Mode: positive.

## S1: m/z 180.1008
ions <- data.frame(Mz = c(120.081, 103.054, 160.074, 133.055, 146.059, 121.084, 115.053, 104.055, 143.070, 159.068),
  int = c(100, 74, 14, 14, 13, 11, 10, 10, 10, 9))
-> Ion C10H14NO2+, likely [M+H]+ of C10H13NO2; structure open. Retention time: 86 s.
Assigned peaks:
  m/z 103.054 C8H7+ loss of C2H7NO2
  m/z 115.053 C9H7+ loss of CH7NO2
  m/z 120.081 C8H10N+ loss of C2H4O2
  m/z 146.059 C9H8NO+ loss of CH6O

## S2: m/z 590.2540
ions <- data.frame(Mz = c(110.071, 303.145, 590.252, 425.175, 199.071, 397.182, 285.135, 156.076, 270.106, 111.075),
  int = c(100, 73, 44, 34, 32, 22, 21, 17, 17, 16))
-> Ion C26H36N7O9+, likely [M+H]+ of C26H35N7O9; structure open. Class: Polypeptides. Retention time: 167 s.
Assigned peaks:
  m/z 110.071 C5H8N3+
  m/z 156.076 C6H10N3O2+
  m/z 425.175 C17H25N6O7+ loss of C9H11NO2
  m/z 590.252 C26H36N7O9+ (precursor)
Possible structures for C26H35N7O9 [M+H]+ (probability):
  CC(NC(=O)C(CO)NC(=O)C(N)CCC(=O)O)C(=O)NC(Cc1cnc[nH]1)C(=O)NC(Cc1ccccc1)C(=O)O (in silico) 21%
  other 79%

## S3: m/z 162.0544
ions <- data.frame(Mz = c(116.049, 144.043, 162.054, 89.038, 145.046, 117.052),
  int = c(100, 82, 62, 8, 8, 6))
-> Ion C9H8NO2+, likely [M+H]+ of C9H7NO2; structure open. Retention time: 169 s.
Assigned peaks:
  m/z 89.038 C7H5+ loss of C2H3NO2
  m/z 116.049 C8H6N+ loss of CH2O2
  m/z 144.043 C9H6NO+ loss of H2O
  m/z 162.054 C9H8NO2+ (precursor)
Possible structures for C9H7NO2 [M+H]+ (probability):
  2,4-Quinolinediol, Oc1cc(O)c2ccccc2n1 21%
  2,8-Quinolinediol, O=c1ccc2cccc(O)c2[nH]1 6%
  quinoline-2,6-diol, Oc1ccc2nc(O)ccc2c1 4%
  7-hydroxy-1H-quinolin-2-one, O=c1ccc2ccc(O)cc2[nH]1 4%
  other 65%

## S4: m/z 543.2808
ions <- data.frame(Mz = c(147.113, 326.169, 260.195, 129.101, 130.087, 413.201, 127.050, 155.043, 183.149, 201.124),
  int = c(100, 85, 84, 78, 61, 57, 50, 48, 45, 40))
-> Unassigned. Retention time: 188 s.

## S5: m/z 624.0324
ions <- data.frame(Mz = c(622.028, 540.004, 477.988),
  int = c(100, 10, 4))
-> No confident match or formula. Retention time: 189 s.

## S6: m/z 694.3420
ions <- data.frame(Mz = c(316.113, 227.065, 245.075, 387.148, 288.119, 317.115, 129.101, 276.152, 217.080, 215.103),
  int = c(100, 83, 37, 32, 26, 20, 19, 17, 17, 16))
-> Best formula C38H44FN9OS as [M+H]+; not identified further. Retention time: 212 s.

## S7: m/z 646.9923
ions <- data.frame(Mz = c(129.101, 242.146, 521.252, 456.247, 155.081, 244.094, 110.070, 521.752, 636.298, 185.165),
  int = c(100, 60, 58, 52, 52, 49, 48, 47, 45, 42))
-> Unassigned. Retention time: 216 s.

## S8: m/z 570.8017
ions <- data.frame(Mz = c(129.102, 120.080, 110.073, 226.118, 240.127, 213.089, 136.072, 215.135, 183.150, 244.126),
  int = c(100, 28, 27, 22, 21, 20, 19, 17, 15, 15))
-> Not annotated. Retention time: 217 s.

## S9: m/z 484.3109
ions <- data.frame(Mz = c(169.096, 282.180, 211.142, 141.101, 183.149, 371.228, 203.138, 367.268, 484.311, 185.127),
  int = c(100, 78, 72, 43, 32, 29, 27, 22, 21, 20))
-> Ion C23H42N5O6+, likely [M+H]+ of C23H41N5O6; structure open. Class: Polypeptides. Retention time: 219 s.
Assigned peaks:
  m/z 141.101 C7H13N2O+
  m/z 169.096 C8H13N2O2+
  m/z 183.149 C10H19N2O+
  m/z 185.127 C9H17N2O2+
  m/z 203.138 C9H19N2O3+
  m/z 282.180 C14H24N3O3+
  m/z 367.268 C19H35N4O3+ loss of C4H7NO3
  m/z 371.228 C17H31N4O5+ loss of C6H11NO
  m/z 484.311 C23H42N5O6+ (precursor)

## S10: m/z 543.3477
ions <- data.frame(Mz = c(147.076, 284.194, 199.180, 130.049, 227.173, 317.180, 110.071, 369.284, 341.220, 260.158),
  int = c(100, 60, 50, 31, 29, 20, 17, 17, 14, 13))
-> Ion C25H47N6O7+, likely [M+H]+ of C25H46N6O7; structure open. Retention time: 226 s.
Assigned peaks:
  m/z 110.071 C5H8N3+
  m/z 130.049 C5H8NO3+
  m/z 147.076 C5H11N2O3+
  m/z 199.180 C11H23N2O+
  m/z 317.180 C13H25N4O5+
  m/z 341.220 C18H31NO5+•
  m/z 369.284 C19H37N4O3+ loss of C6H10N2O4

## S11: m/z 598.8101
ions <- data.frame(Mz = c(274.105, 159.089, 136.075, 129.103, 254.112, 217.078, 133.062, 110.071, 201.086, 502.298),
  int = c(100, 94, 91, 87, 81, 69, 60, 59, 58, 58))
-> Unassigned. Retention time: 231 s.

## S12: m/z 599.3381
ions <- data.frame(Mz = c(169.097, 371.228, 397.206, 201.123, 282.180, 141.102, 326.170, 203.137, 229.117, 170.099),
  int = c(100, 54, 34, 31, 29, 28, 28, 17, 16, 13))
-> Ion C27H47N6O9+, likely [M+H]+ of C27H46N6O9; structure open. Retention time: 235 s.
Assigned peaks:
  m/z 141.102 C7H13N2O+
  m/z 169.097 C8H13N2O2+
  m/z 201.123 C9H17N2O3+
  m/z 229.117 C10H17N2O4+
  m/z 282.180 C14H24N3O3+
  m/z 326.170 C15H24N3O5+
  m/z 397.206 C18H29N4O6+

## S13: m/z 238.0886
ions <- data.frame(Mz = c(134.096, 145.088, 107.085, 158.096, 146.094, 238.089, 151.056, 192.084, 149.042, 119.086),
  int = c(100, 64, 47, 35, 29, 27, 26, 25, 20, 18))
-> Ion C12H16NO2S+, likely [M+H]+ of C12H15NO2S; structure open. Retention time: 250 s.
Assigned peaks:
  m/z 107.085 C8H11+ loss of C4H5NO2S
  m/z 119.086 C9H11+ loss of C3H5NO2S
  m/z 134.096 C9H12N+ loss of C3H4O2S
  m/z 145.088 C10H11N+•
  m/z 149.042 C9H9S+ loss of C3H7NO2
  m/z 151.056 C9H11S+ loss of C3H5NO2
  m/z 158.096 C11H12N+ loss of CH4O2S
  m/z 192.084 C11H14NS+ loss of CH2O2
  m/z 238.089 C12H16NO2S+ (precursor)
Possible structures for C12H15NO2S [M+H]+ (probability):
  2-(3,4-dimethylphenyl)-1,3-thiazolidine-4-carboxylic acid, Cc1ccc(C2NC(C(=O)O)CS2)cc1C 16%
  2-(3,5-dimethylphenyl)-1,3-thiazolidine-4-carboxylic acid, Cc1cc(C)cc(C2NC(C(=O)O)CS2)c1 16%
  other 68%

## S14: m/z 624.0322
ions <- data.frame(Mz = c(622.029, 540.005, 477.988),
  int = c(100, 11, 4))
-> Unassigned. Retention time: 270 s.

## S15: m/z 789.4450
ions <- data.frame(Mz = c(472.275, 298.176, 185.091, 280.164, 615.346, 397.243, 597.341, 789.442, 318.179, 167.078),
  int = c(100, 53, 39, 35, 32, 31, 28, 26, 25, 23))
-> Ion C38H61N8O10+, likely [M+H]+ of C38H60N8O10; structure open. Retention time: 283 s.
Assigned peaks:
  m/z 185.091 C8H13N2O3+
  m/z 280.164 C14H22N3O3+
  m/z 318.179 C17H24N3O3+
  m/z 472.275 C21H38N5O7+
  m/z 789.442 C38H61N8O10+ (precursor)

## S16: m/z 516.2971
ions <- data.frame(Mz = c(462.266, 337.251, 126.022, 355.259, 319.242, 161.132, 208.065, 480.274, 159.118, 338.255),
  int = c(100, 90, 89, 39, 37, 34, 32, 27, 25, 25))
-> Ion C26H46NO7S+, likely [M+H]+ of C26H45NO7S; structure open. Class: Steroids and steroid derivatives. Retention time: 303 s.
Assigned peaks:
  m/z 126.022 C2H8NO3S+
  m/z 161.132 C12H17+
  m/z 319.242 C24H31+ loss of C2H15NO7S
  m/z 337.251 C24H33O+ loss of C2H13NO6S
  m/z 462.266 C26H40NO4S+ loss of 3 H2O
  m/z 480.274 C26H42NO5S+ loss of 2 H2O
Possible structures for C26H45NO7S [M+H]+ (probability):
  taurohyocholic acid, CC(CCC(=O)NCCS(=O)(=O)O)C1CCC2C3C(O)C(O)C4CC(O)CCC4(C)C3CCC12C 30%
  CC(CCC(=O)NCCS(=O)(=O)O)C1CCC2C3(O)CCC4CC(O)CCC4(C)C3CC(O)C12C 5%
  CC(CCC(=O)NCCS(=O)(=O)O)C1CCC2C3CC(O)C4CC(O)CCC4(C)C3CC(O)C12C 3%
  other 62%

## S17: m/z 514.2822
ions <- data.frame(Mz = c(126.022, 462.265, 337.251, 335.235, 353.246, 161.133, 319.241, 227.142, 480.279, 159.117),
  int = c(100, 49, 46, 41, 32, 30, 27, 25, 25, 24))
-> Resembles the [M+H-H2O]+ spectrum of taurohyocholic acid (CC(CCC(=O)NCCS(=O)(=O)O)C1CCC2C3C(O)C(O)C4CC(O)CCC4(C)C3CCC12C, m/z 498.2884); the precursor differs by +O. That gives C26H44NO7S+. Probably an extra oxygen (hydroxylated or oxidized form); the site is not known. The link is tentative. Retention time: 317 s.
Assigned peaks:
  m/z 126.022 C2H8NO3S+
  m/z 159.117 C12H15+
  m/z 161.133 C12H17+
  m/z 227.142 C16H19O+
  m/z 319.241 C24H31+ loss of C2H13NO7S
  m/z 335.235 C24H31O+ loss of C2H13NO6S
  m/z 337.251 C24H33O+ loss of C2H11NO6S
  m/z 353.246 C24H33O2+ loss of C2H11NO5S

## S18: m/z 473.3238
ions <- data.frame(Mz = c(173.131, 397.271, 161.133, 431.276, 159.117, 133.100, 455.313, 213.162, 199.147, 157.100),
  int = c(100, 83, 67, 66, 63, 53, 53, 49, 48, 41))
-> Composition C29H45O5+; not identified further. Retention time: 391 s.
Assigned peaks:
  m/z 133.100 C10H13+
  m/z 157.100 C12H13+
  m/z 159.117 C12H15+
  m/z 161.133 C12H17+
  m/z 173.131 C13H17+
  m/z 199.147 C15H19+
  m/z 397.271 C26H37O3+ loss of C3H8O2
  m/z 431.276 C26H39O5+ loss of C3H6
  m/z 455.313 C29H43O4+ loss of H2O

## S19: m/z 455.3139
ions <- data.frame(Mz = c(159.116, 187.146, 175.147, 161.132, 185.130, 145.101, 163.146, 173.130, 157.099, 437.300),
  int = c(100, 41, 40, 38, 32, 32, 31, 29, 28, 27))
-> Composition C29H43O4+; not identified further. Retention time: 404 s.
Assigned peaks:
  m/z 145.101 C11H13+
  m/z 159.116 C12H15+
  m/z 161.132 C12H17+
  m/z 175.147 C13H19+

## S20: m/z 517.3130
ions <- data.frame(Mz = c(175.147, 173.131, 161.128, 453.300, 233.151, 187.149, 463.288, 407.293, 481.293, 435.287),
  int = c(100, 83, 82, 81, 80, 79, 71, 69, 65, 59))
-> Ion C30H45O7+, likely [M+H]+ of C30H44O7; structure open. Retention time: 412 s.
Assigned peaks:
  m/z 173.131 C13H17+
  m/z 175.147 C13H19+
  m/z 187.149 C14H19+
  m/z 407.293 C28H39O2+ loss of C2H6O5
  m/z 435.287 C29H39O3+ loss of CH6O4
  m/z 453.300 C29H41O4+ loss of CH2O2 + H2O
  m/z 481.293 C30H41O5+ loss of 2 H2O

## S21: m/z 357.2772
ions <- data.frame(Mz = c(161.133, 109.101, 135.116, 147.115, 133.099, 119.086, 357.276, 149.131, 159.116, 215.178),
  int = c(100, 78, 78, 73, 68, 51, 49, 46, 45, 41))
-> Composition C24H37O2+; not identified further. Class: Steroids and steroid derivatives. Retention time: 422 s.
Assigned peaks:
  m/z 109.101 C8H13+
  m/z 119.086 C9H11+
  m/z 135.116 C10H15+
  m/z 149.131 C11H17+
  m/z 159.116 C12H15+ loss of C12H22O2
  m/z 161.133 C12H17+ loss of C12H20O2
  m/z 215.178 C16H23+ loss of C8H14O2
  m/z 357.276 C24H37O2+ (precursor)

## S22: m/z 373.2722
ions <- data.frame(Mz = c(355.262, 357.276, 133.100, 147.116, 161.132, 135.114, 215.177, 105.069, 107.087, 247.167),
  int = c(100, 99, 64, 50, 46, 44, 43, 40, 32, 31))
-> Composition C24H37O3+; not identified further. Class: Steroids and steroid derivatives. Retention time: 424 s.
Assigned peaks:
  m/z 105.069 C8H9+
  m/z 133.100 C10H13+
  m/z 147.116 C11H15+
  m/z 161.132 C12H17+
  m/z 247.167 C16H23O2+ loss of C8H14O
  m/z 355.262 C24H35O2+ loss of H2O

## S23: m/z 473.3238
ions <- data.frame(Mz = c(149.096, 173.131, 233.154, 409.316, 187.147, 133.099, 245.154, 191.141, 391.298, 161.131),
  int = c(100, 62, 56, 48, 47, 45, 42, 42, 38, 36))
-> Ion C29H45O5+, likely [M+H]+ of C29H44O5; structure open. Retention time: 428 s.
Assigned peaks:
  m/z 149.096 C10H13O+
  m/z 173.131 C13H17+
  m/z 187.147 C14H19+
  m/z 191.141 C13H19O+
  m/z 233.154 C15H21O2+
  m/z 245.154 C16H21O2+
  m/z 391.298 C28H39O+ loss of CH6O4
Possible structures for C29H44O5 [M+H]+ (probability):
  CC1C(=O)C(O)CC2(C)C1CCC1(C)C2CC=C2C3C(C(=O)O)(CCC(C)C3(C)O)CCC21C 5%
  CC1C(=O)C(O)CC2(C)C1CCC1(C)C2CC=C2C3C(O)C(C)(C)CCC3(C(=O)O)CCC21C 4%
  CC1C=C2C3=CCC4C5(C)CC(O)C(O)C(C)(CO)C5CCC4(C)C3(C)CCC2(C(=O)O)CC1 4%
  CC1CCC2(C(=O)O)CCC3(C)C(=CCC4C5(C)C(O)C(=O)C(C)(C)C5CCC43C)C2C1(C)O 3%
  other 84%

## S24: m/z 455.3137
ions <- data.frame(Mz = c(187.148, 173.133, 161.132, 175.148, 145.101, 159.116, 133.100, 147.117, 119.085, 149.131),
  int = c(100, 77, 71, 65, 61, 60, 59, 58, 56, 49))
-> Composition C29H43O4+; not identified further. Retention time: 439 s.
Assigned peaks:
  m/z 119.085 C9H11+
  m/z 133.100 C10H13+
  m/z 145.101 C11H13+
  m/z 147.117 C11H15+
  m/z 149.131 C11H17+
  m/z 159.116 C12H15+
  m/z 161.132 C12H17+
  m/z 173.133 C13H17+
  m/z 175.148 C13H19+
  m/z 187.148 C14H19+

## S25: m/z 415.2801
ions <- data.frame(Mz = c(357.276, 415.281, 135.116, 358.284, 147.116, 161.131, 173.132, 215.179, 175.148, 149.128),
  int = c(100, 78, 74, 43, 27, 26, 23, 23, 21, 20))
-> C24H40O4, [M+Na]+: ChenoDeoxyCholic acid or an isomer (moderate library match). CC(CCC(=O)O)C1CCC2C3C(O)CC4CC(O)CCC4(C)C3CCC12C Alternative with the same formula: CC(CCC(=O)O)C1CCC2C3CCC4C(O)C(O)CCC4(C)C3CCC12C. Retention time: 440 s.
Assigned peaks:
  m/z 135.116 C10H15+
  m/z 147.116 C11H15+
  m/z 161.131 C12H17+
  m/z 173.132 C13H17+
  m/z 175.148 C13H19+
  m/z 215.179 C16H23+
  m/z 415.281 C24H40NaO4+ (precursor)

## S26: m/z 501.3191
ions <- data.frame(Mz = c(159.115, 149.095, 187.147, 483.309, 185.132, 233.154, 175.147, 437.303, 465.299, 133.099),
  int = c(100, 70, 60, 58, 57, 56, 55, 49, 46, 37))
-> Composition C30H45O6+; not identified further. Retention time: 441 s.
Assigned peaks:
  m/z 149.095 C10H13O+
  m/z 159.115 C12H15+
  m/z 175.147 C13H19+
  m/z 185.132 C14H17+
  m/z 187.147 C14H19+
  m/z 233.154 C15H21O2+
  m/z 437.303 C29H41O3+ loss of CH2O2 + H2O
  m/z 465.299 C30H41O4+ loss of 2 H2O
  m/z 483.309 C30H43O5+ loss of H2O

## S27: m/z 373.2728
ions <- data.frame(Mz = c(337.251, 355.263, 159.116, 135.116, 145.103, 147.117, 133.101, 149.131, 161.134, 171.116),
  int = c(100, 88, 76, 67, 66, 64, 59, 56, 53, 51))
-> Composition C24H37O3+; not identified further. Retention time: 452 s.
Assigned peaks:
  m/z 133.101 C10H13+
  m/z 135.116 C10H15+
  m/z 147.117 C11H15+
  m/z 149.131 C11H17+
  m/z 159.116 C12H15+
  m/z 171.116 C13H15+
  m/z 337.251 C24H33O+ loss of 2 H2O
  m/z 355.263 C24H35O2+ loss of H2O

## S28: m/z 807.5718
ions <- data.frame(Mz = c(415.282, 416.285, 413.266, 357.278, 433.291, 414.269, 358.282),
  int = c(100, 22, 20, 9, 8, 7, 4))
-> Composition C48H80NaO8+; not identified further. Retention time: 474 s.

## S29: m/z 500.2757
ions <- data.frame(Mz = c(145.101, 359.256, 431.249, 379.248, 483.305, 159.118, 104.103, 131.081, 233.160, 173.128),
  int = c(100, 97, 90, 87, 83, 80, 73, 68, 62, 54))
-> LPE 20:5, C25H42NO7P, [M+H]+; lysophosphatidylethanolamine by its class-specific fragments. Retention time: 486 s.
Assigned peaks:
  m/z 145.101 C11H13+
  m/z 359.256 C23H35O3+ loss of C2H8NO4P

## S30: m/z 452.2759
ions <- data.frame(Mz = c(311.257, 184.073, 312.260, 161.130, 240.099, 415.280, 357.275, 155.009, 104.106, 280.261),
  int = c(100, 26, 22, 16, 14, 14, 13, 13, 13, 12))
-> Composition C21H43NO7P+; not identified further. Retention time: 488 s.
Assigned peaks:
  m/z 104.106 C5H14NO+
  m/z 155.009 C3H8O5P+
  m/z 184.073 C5H15NO4P+
  m/z 240.099 C8H19NO5P+
  m/z 311.257 C19H35O3+ loss of C2H8NO4P

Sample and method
Organism or sample type: Mus musculus
Acquired on: maXis
Preparation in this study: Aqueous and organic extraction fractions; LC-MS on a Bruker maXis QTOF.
Extract: aqueous
Project: Mouse dataset
Accession: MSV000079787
